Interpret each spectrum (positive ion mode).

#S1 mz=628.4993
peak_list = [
    (57.0704,37,"C4H9+"),
    (59.0496,4),
    (71.0858,35,"C5H11+"),
    (73.0651,6,"C4H9O+"),
    (85.1013,23,"C6H13+"),
    (87.0441,7,"C4H7O2+"),
    (89.0597,100,"C4H9O2+"),
    (90.0631,5),
    (97.1013,5,"C7H13+"),
    (117.0912,7,"C6H13O2+"),
    (133.0862,66,"C6H13O3+"),
    (134.0895,4),
    (177.1125,15,"C8H17O4+")
]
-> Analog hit: Polidocanol | CCCCCCCCCCCCOCCOCCOCCOCCOCCOCCOCCOCCOCCO | [M+NH4]+ | delta +28.0313 | +C2H4. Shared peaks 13, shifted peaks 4. Formula C32H66O10, [M+NH4]+. Suggests C2H4 more (chain two carbons longer, or two methyls). The scaffold is a hypothesis. Eluted at 382 s.

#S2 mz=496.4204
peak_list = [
    (57.0703,40,"C4H9+"),
    (70.0655,9),
    (71.0858,37,"C5H11+"),
    (83.0857,6,"C6H11+"),
    (85.1013,30,"C6H13+"),
    (89.0597,100),
    (97.1012,7,"C7H13+"),
    (98.9842,9),
    (112.0870,8),
    (133.0862,63),
    (155.0105,19),
    (177.1123,17),
    (283.1752,30,"C12H27O7+"),
    (479.3937,7,"C26H55O7+")
]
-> C26H58NO7+; most likely C26H54O7 as [M+NH4]+. No structure assigned. Class: Organooxygen compounds. Eluted at 385 s.
Ranked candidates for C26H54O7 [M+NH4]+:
  0.48 3,6,9,12,15,18-Hexaoxadotriacontan-1-ol, CCCCCCCCCCCCCCOCCOCCOCCOCCOCCOCCO
  0.52 not listed

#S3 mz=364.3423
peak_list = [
    (57.0704,48,"C4H9+"),
    (71.0858,47,"C5H11+"),
    (85.1013,31,"C6H13+"),
    (89.0598,86),
    (90.9766,13),
    (107.0705,5,"C4H11O3+"),
    (133.0864,18),
    (151.0967,100,"C6H15O4+"),
    (152.1002,8),
    (158.9643,5),
    (193.1230,5),
    (263.2008,36),
    (264.2041,4),
    (347.3161,15,"C20H43O4+")
]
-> C20H46NO4+; most likely C20H42O4 as [M+NH4]+. No structure assigned. Class: Organooxygen compounds. Eluted at 387 s.
Ranked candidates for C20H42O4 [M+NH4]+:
  0.44 2-[2-(2-tetradecoxyethoxy)ethoxy]ethanol, CCCCCCCCCCCCCCOCCOCCOCCO
  0.56 not listed

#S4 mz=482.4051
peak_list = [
    (57.0704,22,"C4H9+"),
    (64.9778,9),
    (69.0702,7,"C5H9+"),
    (71.0858,21,"C5H11+"),
    (73.0651,4,"C4H9O+"),
    (85.1012,15,"C6H13+"),
    (89.0598,100),
    (90.9767,4),
    (133.0862,50),
    (165.0911,6,"C10H13O2+"),
    (177.1124,11),
    (283.1751,20,"C12H27O7+"),
    (321.2770,13),
    (465.3801,5,"C25H53O7+")
]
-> C25H56NO7+; most likely C25H52O7 as [M+NH4]+. No structure assigned. Class: Organooxygen compounds. Eluted at 387 s.
Ranked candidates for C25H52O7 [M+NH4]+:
  0.30 CCCCCCCCCCCCCOCCOCCOCCOCCOCCOCCO
  0.11 CC(C)CCCCCCCCCCOCCOCCOCCOCCOCCOCCO
  0.59 not listed

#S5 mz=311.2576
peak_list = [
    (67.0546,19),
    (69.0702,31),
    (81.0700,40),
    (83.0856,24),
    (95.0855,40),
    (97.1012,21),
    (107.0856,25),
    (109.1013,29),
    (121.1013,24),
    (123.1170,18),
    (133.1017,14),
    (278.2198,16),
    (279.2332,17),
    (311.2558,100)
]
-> Unassigned. Eluted at 388 s.

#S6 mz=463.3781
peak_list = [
    (57.0704,6,"C4H9+"),
    (69.0703,6,"C5H9+"),
    (81.0701,7,"C6H9+"),
    (89.0598,7),
    (95.0856,8,"C7H11+"),
    (123.1170,5,"C9H15+"),
    (149.0962,44,"C10H13O+"),
    (150.0999,5),
    (165.0912,100,"C10H13O2+"),
    (166.0947,11),
    (189.1276,7,"C13H17O+"),
    (205.1226,39,"C13H17O2+"),
    (206.1260,7),
    (299.1957,9)
]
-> C29H51O4+; most likely C29H50O4 as [M+H]+. No structure assigned. Class: Prenol lipids. Eluted at 388 s.
Ranked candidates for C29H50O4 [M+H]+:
  0.30 Cc1c(C)c2c(c(C)c1O)CCC(C)(CCCC(C)CCCC(C)(O)CCCC(C)(C)O)O2
  0.08 Cc1c(C)c2c(c(C)c1O)CCC(C)(CCCC(C)CC(O)CC(C)CCCC(C)(C)O)O2
  0.04 Cc1c(C)c2c(c(C)c1O)CC(OO)C(C)(CCCC(C)CCCC(C)CCCC(C)C)O2
  0.58 not listed

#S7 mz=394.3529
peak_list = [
    (57.0704,31,"C4H9+"),
    (71.0858,30,"C5H11+"),
    (81.0701,7,"C6H9+"),
    (85.1014,16,"C6H13+"),
    (89.0598,100),
    (95.0856,9,"C7H11+"),
    (107.0703,7,"C4H11O3+"),
    (133.0862,56),
    (151.0966,13,"C6H15O4+"),
    (159.1169,6,"C12H15+"),
    (177.1124,10),
    (195.1233,76,"C8H19O5+"),
    (196.1265,8),
    (377.3259,19,"C21H45O5+")
]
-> C21H48NO5+; most likely C21H44O5 as [M+NH4]+. No structure assigned. Class: Organooxygen compounds. Eluted at 390 s.
Ranked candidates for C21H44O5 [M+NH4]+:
  0.30 2-[2-[2-(2-tridecoxyethoxy)ethoxy]ethoxy]ethanol, CCCCCCCCCCCCCOCCOCCOCCOCCO
  0.05 2-[2-[2-[2-(11-methyldodecoxy)ethoxy]ethoxy]ethoxy]ethanol, CC(C)CCCCCCCCCCOCCOCCOCCOCCO
  0.65 not listed

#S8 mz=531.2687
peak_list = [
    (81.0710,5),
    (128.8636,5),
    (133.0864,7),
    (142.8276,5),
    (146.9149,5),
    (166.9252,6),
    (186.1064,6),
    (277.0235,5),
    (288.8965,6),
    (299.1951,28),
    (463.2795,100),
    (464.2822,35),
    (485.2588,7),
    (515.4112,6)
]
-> No annotation. Eluted at 390 s.

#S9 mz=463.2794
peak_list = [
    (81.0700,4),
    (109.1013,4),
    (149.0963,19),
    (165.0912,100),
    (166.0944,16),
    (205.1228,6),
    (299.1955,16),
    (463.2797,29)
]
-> Not annotated. Eluted at 391 s.

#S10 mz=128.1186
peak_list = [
    (58.0656,6,"C3H8N+"),
    (59.0608,17,"C2H7N2+"),
    (60.0448,7),
    (70.0654,39,"C4H8N+"),
    (72.0811,5,"C4H10N+"),
    (82.0653,11,"C5H8N+"),
    (83.0605,6,"C4H7N2+"),
    (84.0809,8,"C5H10N+"),
    (85.0761,28,"C4H9N2+"),
    (86.0065,4),
    (86.0601,7),
    (111.0918,100,"C6H11N2+"),
    (112.0951,7),
    (128.1184,11,"C6H14N3+ (precursor)")
]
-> The ion is C6H14N3+. Eluted at 394 s.
Ranked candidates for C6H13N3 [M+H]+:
  0.10 2-(2-methyl-4,5-dihydroimidazol-1-yl)ethanamine, CC1=NCCN1CCN
  0.90 not listed

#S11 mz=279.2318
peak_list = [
    (57.0704,51,"C4H9+"),
    (67.0546,70,"C5H7+"),
    (69.0702,40,"C5H9+"),
    (81.0701,100,"C6H9+"),
    (93.0699,25,"C7H9+"),
    (95.0856,91,"C7H11+"),
    (107.0857,18,"C8H11+"),
    (109.1014,77,"C8H13+"),
    (121.1014,26,"C9H13+"),
    (123.1171,35,"C9H15+"),
    (127.1121,19,"C8H15O+"),
    (135.1171,23,"C10H15+"),
    (169.1225,34,"C10H17O2+"),
    (279.2319,74,"C18H31O2+ (precursor)")
]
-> The ion is C18H31O2+. Class: Fatty Acyls. Eluted at 396 s.

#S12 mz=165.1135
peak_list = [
    (59.0608,8,"C2H7N2+"),
    (83.0605,20,"C4H7N2+"),
    (84.9598,9),
    (107.0605,16,"C6H7N2+"),
    (120.0810,19),
    (122.0716,4,"C6H8N3+"),
    (124.0872,100,"C6H10N3+"),
    (125.0712,12),
    (125.0825,17,"C5H9N4+"),
    (137.0964,6),
    (148.0871,24,"C8H10N3+"),
    (165.1136,17,"C8H13N4+ (precursor)")
]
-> The ion is C8H13N4+. Eluted at 397 s.

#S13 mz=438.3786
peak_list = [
    (57.0704,37,"C4H9+"),
    (71.0858,32,"C5H11+"),
    (85.1014,22,"C6H13+"),
    (87.0442,12,"C4H7O2+"),
    (89.0598,100),
    (90.9769,17),
    (107.0857,9,"C8H11+"),
    (121.1015,9,"C9H13+"),
    (133.0862,68),
    (149.0962,9,"C10H13O+"),
    (177.1126,12),
    (203.1800,10,"C15H23+"),
    (239.1487,46,"C10H23O6+"),
    (421.3529,11,"C23H49O6+")
]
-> C23H52NO6+; most likely C23H48O6 as [M+NH4]+. No structure assigned. Class: Organooxygen compounds. Eluted at 398 s.
Ranked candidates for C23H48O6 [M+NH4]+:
  0.30 2-[2-[2-[2-(2-tridecoxyethoxy)ethoxy]ethoxy]ethoxy]ethanol, CCCCCCCCCCCCCOCCOCCOCCOCCOCCO
  0.70 not listed

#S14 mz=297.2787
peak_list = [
    (57.0704,76,"C4H9+"),
    (69.0702,100,"C5H9+"),
    (71.0858,47,"C5H11+"),
    (81.0700,90,"C6H9+"),
    (83.0857,89,"C6H11+"),
    (95.0855,81,"C7H11+"),
    (97.1012,86,"C7H13+"),
    (107.0856,49,"C8H11+"),
    (109.1013,49,"C8H13+"),
    (121.1014,78,"C9H13+"),
    (135.1171,85,"C10H15+"),
    (149.1327,59,"C11H17+"),
    (247.2420,80,"C18H31+"),
    (265.2526,52,"C18H33O+")
]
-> The ion is C19H37O2+. Class: Fatty Acyls. Eluted at 402 s.

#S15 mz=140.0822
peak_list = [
    (58.0292,11,"C2H4NO+"),
    (59.0608,8,"C2H7N2+"),
    (70.0654,10,"C4H8N+"),
    (72.9373,8),
    (74.0967,58),
    (95.0603,8,"C5H7N2+"),
    (97.0760,10,"C5H9N2+"),
    (98.0713,100,"C4H8N3+"),
    (99.0553,18,"C4H7N2O+"),
    (100.0506,10,"C3H6N3O+"),
    (113.9638,29),
    (116.9721,22),
    (122.0715,43,"C6H8N3+"),
    (140.0822,44,"C6H10N3O+ (precursor)")
]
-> C6H10N3O+; most likely C6H9N3O as [M+H]+. No structure assigned. Eluted at 403 s.

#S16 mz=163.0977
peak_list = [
    (54.0343,24,"C3H4N+"),
    (57.0703,26,"C4H9+"),
    (81.0449,39,"C4H5N2+"),
    (82.0527,31),
    (83.0605,18,"C4H7N2+"),
    (89.0597,27),
    (105.0336,87),
    (107.0605,13,"C6H7N2+"),
    (122.0714,100,"C6H8N3+"),
    (123.0791,36,"C6H9N3+•"),
    (124.0870,21,"C6H10N3+"),
    (136.0871,25,"C7H10N3+"),
    (148.0873,25),
    (163.0978,69,"C8H11N4+ (precursor)")
]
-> The ion is C8H11N4+. Eluted at 403 s.

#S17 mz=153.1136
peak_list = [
    (70.0654,19,"C4H8N+"),
    (71.0607,12,"C3H7N2+"),
    (72.0810,14,"C4H10N+"),
    (83.0604,10,"C4H7N2+"),
    (89.0019,22),
    (95.0604,17,"C5H7N2+"),
    (110.0714,28,"C5H8N3+"),
    (111.0792,24),
    (111.0918,42,"C6H11N2+"),
    (112.0870,100,"C5H10N3+"),
    (113.1073,9,"C6H13N2+"),
    (113.9639,17),
    (136.0874,21,"C7H10N3+"),
    (153.1136,95,"C7H13N4+ (precursor)")
]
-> The ion is C7H13N4+. Eluted at 403 s.

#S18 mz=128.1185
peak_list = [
    (59.0608,16,"C2H7N2+"),
    (60.0448,7),
    (70.0654,42,"C4H8N+"),
    (82.0653,8,"C5H8N+"),
    (83.0605,5,"C4H7N2+"),
    (84.0809,5,"C5H10N+"),
    (85.0761,27,"C4H9N2+"),
    (111.0919,100,"C6H11N2+"),
    (112.0951,7),
    (128.1185,12,"C6H14N3+ (precursor)")
]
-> The ion is C6H14N3+. Eluted at 408 s.
Ranked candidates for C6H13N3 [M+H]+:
  0.10 2-(2-methyl-4,5-dihydroimidazol-1-yl)ethanamine, CC1=NCCN1CCN
  0.90 not listed

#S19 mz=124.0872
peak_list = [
    (56.0500,1,"C3H6N+"),
    (68.0498,1,"C4H6N+"),
    (81.0449,3,"C4H5N2+"),
    (82.0527,5),
    (83.0605,12,"C4H7N2+"),
    (84.0445,6),
    (96.0682,1),
    (97.0761,1,"C5H9N2+"),
    (107.0605,3,"C6H7N2+"),
    (124.0872,100,"C6H10N3+ (precursor)")
]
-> The ion is C6H10N3+. Eluted at 409 s.

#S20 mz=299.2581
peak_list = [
    (55.0547,26,"C4H7+"),
    (57.0704,97,"C4H9+"),
    (67.0546,40,"C5H7+"),
    (69.0702,56,"C5H9+"),
    (71.0858,100,"C5H11+"),
    (81.0700,97,"C6H9+"),
    (83.0857,67,"C6H11+"),
    (95.0856,54,"C7H11+"),
    (97.1013,66,"C7H13+"),
    (107.0857,31,"C8H11+"),
    (109.1014,40,"C8H13+"),
    (111.1170,30,"C8H15+"),
    (123.1171,49,"C9H15+"),
    (141.1278,71,"C9H17O+")
]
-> The ion is C18H35O3+. Class: Fatty Acyls. Eluted at 413 s.

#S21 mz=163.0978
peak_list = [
    (54.0343,32,"C3H4N+"),
    (81.0449,34,"C4H5N2+"),
    (82.0527,40),
    (83.0605,14,"C4H7N2+"),
    (89.0598,12),
    (95.0604,14,"C5H7N2+"),
    (97.0761,14,"C5H9N2+"),
    (105.0336,26),
    (122.0715,100,"C6H8N3+"),
    (123.0792,44,"C6H9N3+•"),
    (124.0871,15,"C6H10N3+"),
    (136.0873,38,"C7H10N3+"),
    (148.0872,15),
    (163.0979,88,"C8H11N4+ (precursor)")
]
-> The ion is C8H11N4+. Eluted at 417 s.

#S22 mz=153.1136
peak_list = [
    (70.0654,30,"C4H8N+"),
    (71.0607,11,"C3H7N2+"),
    (72.0811,13,"C4H10N+"),
    (85.0761,14,"C4H9N2+"),
    (95.0604,25,"C5H7N2+"),
    (109.0762,10,"C6H9N2+"),
    (110.0714,26,"C5H8N3+"),
    (111.0792,20),
    (111.0918,49,"C6H11N2+"),
    (112.0871,100,"C5H10N3+"),
    (113.1075,11,"C6H13N2+"),
    (114.1028,12,"C5H12N3+"),
    (136.0873,27,"C7H10N3+"),
    (153.1136,77,"C7H13N4+ (precursor)")
]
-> The ion is C7H13N4+. Eluted at 418 s.

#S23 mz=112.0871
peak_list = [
    (54.0343,11,"C3H4N+"),
    (56.0499,4,"C3H6N+"),
    (68.0498,6,"C4H6N+"),
    (69.0450,7,"C3H5N2+"),
    (70.0654,39,"C4H8N+"),
    (71.0607,15,"C3H7N2+"),
    (83.0605,84,"C4H7N2+"),
    (85.0761,9,"C4H9N2+"),
    (88.0043,5),
    (89.0020,12),
    (95.0604,20,"C5H7N2+"),
    (96.0808,13),
    (98.0073,5),
    (112.0871,100,"C5H10N3+ (precursor)")
]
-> The ion is C5H10N3+. Eluted at 418 s.

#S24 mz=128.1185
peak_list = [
    (59.0608,18,"C2H7N2+"),
    (60.0448,6),
    (70.0654,48,"C4H8N+"),
    (82.0652,4,"C5H8N+"),
    (83.0605,6,"C4H7N2+"),
    (85.0761,33,"C4H9N2+"),
    (111.0918,100,"C6H11N2+"),
    (112.0951,8),
    (128.1185,13,"C6H14N3+ (precursor)")
]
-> The ion is C6H14N3+. Eluted at 419 s.
Ranked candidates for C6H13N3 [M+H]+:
  0.10 2-(2-methyl-4,5-dihydroimidazol-1-yl)ethanamine, CC1=NCCN1CCN
  0.90 not listed

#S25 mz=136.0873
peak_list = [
    (55.0422,11),
    (56.0500,12,"C3H6N+"),
    (68.0498,23,"C4H6N+"),
    (69.0450,10,"C3H5N2+"),
    (93.0448,12,"C5H5N2+"),
    (94.0527,8,"C5H6N2+•"),
    (95.0604,64,"C5H7N2+"),
    (96.0556,38,"C4H6N3+"),
    (96.0682,33),
    (109.0762,48,"C6H9N2+"),
    (110.0714,11,"C5H8N3+"),
    (111.0555,44),
    (134.0715,14),
    (136.0873,100,"C7H10N3+ (precursor)")
]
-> The ion is C7H10N3+. Eluted at 420 s.

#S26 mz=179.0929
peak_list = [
    (68.0498,6,"C4H6N+"),
    (95.0604,23,"C5H7N2+"),
    (97.0761,10,"C5H9N2+"),
    (110.0714,7,"C5H8N3+"),
    (112.0871,5,"C5H10N3+"),
    (116.9720,5),
    (120.0559,6,"C6H6N3+"),
    (136.0874,10,"C7H10N3+"),
    (137.0825,100,"C6H9N4+"),
    (138.0859,8),
    (138.1029,9),
    (139.0982,10),
    (161.0822,8,"C8H9N4+"),
    (179.0929,15,"C8H11N4O+ (precursor)")
]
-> The ion is C8H11N4O+. Eluted at 422 s.

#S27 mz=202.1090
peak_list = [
    (79.0293,9,"C4H3N2+"),
    (93.0448,11,"C5H5N2+"),
    (120.0559,22,"C6H6N3+"),
    (121.0635,5),
    (122.0715,7,"C6H8N3+"),
    (128.1437,48),
    (134.0715,11,"C7H8N3+"),
    (135.0667,5,"C6H7N4+"),
    (161.0822,100,"C8H9N4+"),
    (162.0851,6),
    (162.9069,12),
    (175.0979,6,"C9H11N4+"),
    (179.0929,15),
    (202.1091,37,"C10H12N5+ (precursor)")
]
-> The ion is C10H12N5+. Eluted at 424 s.

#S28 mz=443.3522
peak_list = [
    (57.0703,8,"C4H9+"),
    (69.0703,19,"C5H9+"),
    (81.0701,22,"C6H9+"),
    (83.0857,12,"C6H11+"),
    (95.0854,13,"C7H11+"),
    (107.0857,9,"C8H11+"),
    (109.1014,21,"C8H13+"),
    (123.1169,9,"C9H15+"),
    (149.0963,22,"C10H13O+"),
    (164.0834,16,"C10H12O2+•"),
    (165.0912,100,"C10H13O2+"),
    (205.1228,23,"C13H17O2+"),
    (426.3491,17,"C29H46O2+•"),
    (443.3539,16,"C29H47O3+ (precursor)")
]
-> The ion is C29H47O3+. Class: Prenol lipids. Eluted at 427 s.
Ranked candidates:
  0.17 13'-carboxy-alpha-tocopherol, Cc1c(C)c2c(c(C)c1O)CCC(C)(CCCC(C)CCCC(C)CCCC(C)C(=O)O)O2 as [M+H-H2O]+
  0.06 CC(C)=CCCC(C)=CCCC(C)=CCCC(C)(O)CCc1c(C)c(O)c(C)c(C)c1O as [M+H]+
  0.04 CC(C=O)=CCCC(C)CCCC(C)CCCC1(C)CCc2c(C)c(O)c(C)c(C)c2O1 as [M+H]+ (in silico)
  0.73 not listed

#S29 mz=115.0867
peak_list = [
    (55.0547,12,"C4H7+"),
    (56.0500,37,"C3H6N+"),
    (58.0656,10,"C3H8N+"),
    (59.0370,13),
    (70.0654,60,"C4H8N+"),
    (71.0607,10,"C3H7N2+"),
    (72.0811,62,"C4H10N+"),
    (73.0763,100,"C3H9N2+"),
    (74.0602,10,"C3H8NO+"),
    (74.0967,10),
    (97.0761,37,"C5H9N2+"),
    (98.0601,10,"C5H8NO+"),
    (98.0965,17),
    (115.0868,19,"C5H11N2O+ (precursor)")
]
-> C5H11N2O+; most likely C5H10N2O as [M+H]+. No structure assigned. Eluted at 427 s.

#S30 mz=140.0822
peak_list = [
    (56.0500,6,"C3H6N+"),
    (58.0292,10,"C2H4NO+"),
    (59.0608,6,"C2H7N2+"),
    (70.0655,6,"C4H8N+"),
    (74.0967,15),
    (95.0604,13,"C5H7N2+"),
    (97.0761,7,"C5H9N2+"),
    (98.0714,100,"C4H8N3+"),
    (99.0554,14,"C4H7N2O+"),
    (99.0918,6),
    (100.0506,9,"C3H6N3O+"),
    (116.9722,6),
    (122.0715,45,"C6H8N3+"),
    (140.0822,38,"C6H10N3O+ (precursor)")
]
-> The ion is C6H10N3O+. Eluted at 427 s.

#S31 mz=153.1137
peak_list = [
    (70.0654,28,"C4H8N+"),
    (71.0607,11,"C3H7N2+"),
    (72.0811,11,"C4H10N+"),
    (85.0761,13,"C4H9N2+"),
    (95.0604,22,"C5H7N2+"),
    (97.0761,9,"C5H9N2+"),
    (109.0762,11,"C6H9N2+"),
    (110.0715,26,"C5H8N3+"),
    (111.0793,19),
    (111.0919,48,"C6H11N2+"),
    (112.0871,100,"C5H10N3+"),
    (114.1028,11,"C5H12N3+"),
    (136.0873,25,"C7H10N3+"),
    (153.1136,73,"C7H13N4+ (precursor)")
]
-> The ion is C7H13N4+. Eluted at 428 s.

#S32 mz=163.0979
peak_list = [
    (54.0344,35,"C3H4N+"),
    (81.0449,39,"C4H5N2+"),
    (82.0527,41),
    (83.0605,9,"C4H7N2+"),
    (95.0604,13,"C5H7N2+"),
    (97.0761,15,"C5H9N2+"),
    (121.0636,9),
    (122.0715,100,"C6H8N3+"),
    (123.0792,50,"C6H9N3+•"),
    (124.0871,13,"C6H10N3+"),
    (136.0873,34,"C7H10N3+"),
    (140.0822,11),
    (148.0872,8),
    (163.0979,82,"C8H11N4+ (precursor)")
]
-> The ion is C8H11N4+. Eluted at 429 s.

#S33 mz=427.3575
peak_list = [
    (69.0702,29,"C5H9+"),
    (81.0700,26,"C6H9+"),
    (95.0855,37,"C7H11+"),
    (109.1013,39,"C8H13+"),
    (111.0805,22,"C7H11O+"),
    (123.1171,20,"C9H15+"),
    (125.0964,13,"C8H13O+"),
    (133.1016,24,"C10H13+"),
    (149.0963,100,"C10H13O+"),
    (165.0913,39,"C10H13O2+"),
    (185.1327,14,"C14H17+"),
    (287.2373,27,"C20H31O+"),
    (409.3459,28,"C29H45O+"),
    (410.3507,14)
]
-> The ion is C29H47O2+. Eluted at 429 s.

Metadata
Species: Homo sapiens
Acquired on: Q Exactive
Study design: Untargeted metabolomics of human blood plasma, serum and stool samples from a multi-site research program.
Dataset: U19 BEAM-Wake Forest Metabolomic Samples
